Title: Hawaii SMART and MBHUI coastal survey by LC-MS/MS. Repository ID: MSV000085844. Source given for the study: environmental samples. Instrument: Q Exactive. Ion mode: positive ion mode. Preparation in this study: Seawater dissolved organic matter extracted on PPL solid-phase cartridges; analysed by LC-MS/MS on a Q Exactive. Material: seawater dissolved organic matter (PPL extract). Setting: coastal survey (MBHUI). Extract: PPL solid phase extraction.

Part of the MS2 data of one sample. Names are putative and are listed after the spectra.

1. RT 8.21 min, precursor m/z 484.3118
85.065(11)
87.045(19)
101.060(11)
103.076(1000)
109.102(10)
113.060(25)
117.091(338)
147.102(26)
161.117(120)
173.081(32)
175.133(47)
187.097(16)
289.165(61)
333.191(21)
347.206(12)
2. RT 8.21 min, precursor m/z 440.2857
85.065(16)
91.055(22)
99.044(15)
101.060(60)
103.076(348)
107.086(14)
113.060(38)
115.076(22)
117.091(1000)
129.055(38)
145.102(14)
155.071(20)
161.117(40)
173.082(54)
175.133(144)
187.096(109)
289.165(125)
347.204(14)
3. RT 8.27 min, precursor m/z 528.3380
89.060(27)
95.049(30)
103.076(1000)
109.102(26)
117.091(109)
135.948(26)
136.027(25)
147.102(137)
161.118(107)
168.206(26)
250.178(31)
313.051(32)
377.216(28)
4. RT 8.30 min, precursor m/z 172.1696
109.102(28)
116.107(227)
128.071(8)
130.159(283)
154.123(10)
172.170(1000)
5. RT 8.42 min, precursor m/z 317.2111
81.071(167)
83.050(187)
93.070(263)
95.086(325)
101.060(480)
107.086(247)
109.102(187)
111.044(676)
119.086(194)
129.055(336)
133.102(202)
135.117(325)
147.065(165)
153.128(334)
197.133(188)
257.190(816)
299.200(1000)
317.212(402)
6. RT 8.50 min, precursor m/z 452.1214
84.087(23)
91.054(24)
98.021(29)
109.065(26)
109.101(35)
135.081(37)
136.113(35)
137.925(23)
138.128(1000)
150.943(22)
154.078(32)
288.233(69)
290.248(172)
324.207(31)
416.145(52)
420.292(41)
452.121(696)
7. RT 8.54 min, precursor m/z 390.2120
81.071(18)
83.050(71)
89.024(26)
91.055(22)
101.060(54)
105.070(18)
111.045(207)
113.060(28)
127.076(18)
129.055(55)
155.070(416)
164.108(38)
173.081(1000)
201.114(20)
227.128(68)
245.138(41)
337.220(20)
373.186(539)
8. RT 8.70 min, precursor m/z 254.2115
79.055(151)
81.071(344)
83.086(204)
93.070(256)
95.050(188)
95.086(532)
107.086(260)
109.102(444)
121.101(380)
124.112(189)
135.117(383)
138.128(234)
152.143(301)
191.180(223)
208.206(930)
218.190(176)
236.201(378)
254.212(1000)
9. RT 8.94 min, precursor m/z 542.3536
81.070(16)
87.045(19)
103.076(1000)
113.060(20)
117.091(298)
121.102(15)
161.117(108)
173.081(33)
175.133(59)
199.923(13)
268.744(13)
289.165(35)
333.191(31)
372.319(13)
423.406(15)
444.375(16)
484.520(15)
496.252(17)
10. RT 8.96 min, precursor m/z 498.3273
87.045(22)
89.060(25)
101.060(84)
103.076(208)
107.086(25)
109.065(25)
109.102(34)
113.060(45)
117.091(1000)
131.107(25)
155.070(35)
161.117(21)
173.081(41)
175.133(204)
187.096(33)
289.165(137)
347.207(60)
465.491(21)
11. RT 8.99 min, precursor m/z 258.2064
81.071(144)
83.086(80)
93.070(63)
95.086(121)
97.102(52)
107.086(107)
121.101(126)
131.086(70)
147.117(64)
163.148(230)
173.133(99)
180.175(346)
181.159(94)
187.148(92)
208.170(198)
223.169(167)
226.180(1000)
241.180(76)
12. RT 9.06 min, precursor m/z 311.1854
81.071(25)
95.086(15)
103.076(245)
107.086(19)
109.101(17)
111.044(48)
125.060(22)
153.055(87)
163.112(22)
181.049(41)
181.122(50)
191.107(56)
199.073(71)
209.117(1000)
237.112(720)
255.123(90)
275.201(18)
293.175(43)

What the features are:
1 (484.3118): Likely formula C22H42O10 ([M+NH4]+, ion C22H46NO10+).
Annotated peaks: 175.133 = C9H19O3+; 161.117 = C8H17O3+; 117.091 = C6H13O2+; 103.076 = C5H11O2+
2 (440.2857): Likely formula C20H38O9 ([M+NH4]+, ion C20H42NO9+).
Annotated peaks: 187.096 = C9H15O4+; 175.133 = C9H19O3+; 173.082 = C8H13O4+; 161.117 = C8H17O3+; 117.091 = C6H13O2+; 103.076 = C5H11O2+; 101.060 = C5H9O2+
3 (528.3380): Likely formula C24H46O11 ([M+NH4]+, ion C24H50NO11+).
Annotated peaks: 161.118 = C8H17O3+; 147.102 = C7H15O3+; 117.091 = C6H13O2+; 103.076 = C5H11O2+
4 (172.1696): Likely formula C10H21NO ([M+H]+, ion C10H22NO+).
Candidates for C10H21NO [M+H]+, with the chance of each: 0.17 N,N-Dibutylacetamide, CCCCN(CCCC)C(C)=O; 0.83 not listed
Annotated peaks: 172.170 = C10H22NO+ (precursor); 130.159 = C8H20N+ (C2H2O lost); 116.107 = C6H14NO+ (C4H8 lost); 109.102 = C8H13+ (C2H9NO lost)
5 (317.2111): Ion formula C20H29O3+; adduct and structure open.
Annotated peaks: 317.212 = C20H29O3+ (precursor); 299.200 = C20H27O2+ (H2O lost); 257.190 = C18H25O+ (C2H4O2 lost); 197.133 = C15H17+; 153.128 = C10H17O+; 135.117 = C10H15+; 133.102 = C10H13+; 129.055 = C6H9O3+; 119.086 = C9H11+; 111.044 = C6H7O2+; 109.102 = C8H13+; 107.086 = C8H11+; 101.060 = C5H9O2+; 95.086 = C7H11+; 93.070 = C7H9+; 83.050 = C5H7O+; 81.071 = C6H9+
6 (452.1214): No annotation.
7 (390.2120): Likely formula C18H28O8 ([M+NH4]+, ion C18H32NO8+).
Candidates for C18H28O8 [M+NH4]+, with the chance of each: 0.11 O=C1CCCCC(=O)OCCOC(=O)CCCCC(=O)OCCCCO1 (in silico); 0.89 not listed
Annotated peaks: 373.186 = C18H29O8+ (NH3 lost); 245.138 = C12H21O5+; 227.128 = C12H19O4+; 173.081 = C8H13O4+; 155.070 = C8H11O3+; 129.055 = C6H9O3+; 111.045 = C6H7O2+; 101.060 = C5H9O2+; 83.050 = C5H7O+
8 (254.2115): Ion formula C15H28NO2+; adduct and structure open.
Annotated peaks: 254.212 = C15H28NO2+ (precursor); 236.201 = C15H26NO+ (H2O lost); 218.190 = C15H24N+ (2 H2O lost); 208.206 = C14H26N+ (CH2O2 lost); 191.180 = C14H23+ (CH5NO2 lost); 152.143 = C10H18N+; 138.128 = C9H16N+; 135.117 = C10H15+; 124.112 = C8H14N+; 121.101 = C9H13+; 109.102 = C8H13+; 107.086 = C8H11+; 95.086 = C7H11+; 95.050 = C6H7O+; 93.070 = C7H9+; 83.086 = C6H11+; 81.071 = C6H9+; 79.055 = C6H7+
9 (542.3536): Likely formula C25H48O11 ([M+NH4]+, ion C25H52NO11+).
Annotated peaks: 175.133 = C9H19O3+; 161.117 = C8H17O3+; 117.091 = C6H13O2+; 103.076 = C5H11O2+
10 (498.3273): Likely formula C23H44O10 ([M+NH4]+, ion C23H48NO10+).
Annotated peaks: 175.133 = C9H19O3+; 173.081 = C8H13O4+; 117.091 = C6H13O2+; 113.060 = C6H9O2+; 103.076 = C5H11O2+; 101.060 = C5H9O2+
11 (258.2064): Ion formula C14H28NO3+; adduct and structure open.
Annotated peaks: 241.180 = C14H25O3+ (NH3 lost); 226.180 = C13H24NO2+ (CH4O lost); 223.169 = C14H23O2+ (H2O + NH3 lost); 208.170 = C13H22NO+ (CH6O2 lost); 187.148 = C14H19+ (H9NO3 lost); 181.159 = C12H21O+ (C2H7NO2 lost); 180.175 = C12H22N+ (C2H6O3 lost); 173.133 = C13H17+ (CH11NO3 lost); 163.148 = C12H19+ (C2H9NO3 lost); 147.117 = C11H15+; 131.086 = C10H11+; 121.101 = C9H13+; 107.086 = C8H11+; 97.102 = C7H13+; 95.086 = C7H11+; 93.070 = C7H9+; 83.086 = C6H11+; 81.071 = C6H9+
12 (311.1854): Tentative composition C17H27O5+.
Annotated peaks: 293.175 = C17H25O4+ (H2O lost); 255.123 = C13H19O5+ (C4H8 lost); 237.112 = C13H17O4+ (C4H10O lost); 209.117 = C12H17O3+; 191.107 = C12H15O2+; 181.122 = C11H17O2+; 181.049 = C9H9O4+; 153.055 = C8H9O3+; 111.044 = C6H7O2+; 103.076 = C5H11O2+
